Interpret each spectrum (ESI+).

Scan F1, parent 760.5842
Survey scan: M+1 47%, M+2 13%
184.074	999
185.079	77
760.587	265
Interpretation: [M+H]+ of PC 34:1, C42H82NO8P (rule-based lipid annotation). Only the total of carbons and double bonds is known. tR 280 s. Collision energy 20.

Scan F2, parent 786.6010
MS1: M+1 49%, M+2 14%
184.074	999	C5H15NO4P+
185.074	68
786.599	246	C44H85NO8P+ precursor
Interpretation: Composition C44H85NO8P+; not identified further. Estimated probability 0.99. tR 280 s. Collision energy 20.

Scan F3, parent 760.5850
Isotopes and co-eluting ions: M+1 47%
184.074	999	C5H15NO4P+
185.077	61
760.582	225	C42H83NO8P+ precursor
Interpretation: Ion C42H83NO8P+, likely [M+H]+ of C42H82NO8P; structure open. Class: Glycerophospholipids. Estimated probability 0.98. tR 279 s. Collision energy 20.

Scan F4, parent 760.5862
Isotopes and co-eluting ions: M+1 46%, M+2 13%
124.993	33
184.074	999	C5H15NO4P+
185.070	27
185.078	67
760.581	196	C42H83NO8P+ precursor
Interpretation: PC 34:1, C42H82NO8P, [M+H]+; phosphatidylcholine by its class-specific fragments. Sum composition; the individual chains are not resolved. tR 281 s. Collision energy 20.

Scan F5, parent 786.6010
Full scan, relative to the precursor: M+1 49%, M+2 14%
184.074	999	C5H15NO4P+
185.076	63
786.605	193	C44H85NO8P+ precursor
Interpretation: PC 36:2, C44H84NO8P, [M+H]+; phosphatidylcholine by its class-specific fragments. Sum composition; the individual chains are not resolved. tR 280 s. Collision energy 20.

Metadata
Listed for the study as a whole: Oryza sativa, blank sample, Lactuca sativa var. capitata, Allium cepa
Acquired on: Waters Xevo G2 Q-Tof
Sample metadata: organism: Allium cepa; tissue: bulb
Study: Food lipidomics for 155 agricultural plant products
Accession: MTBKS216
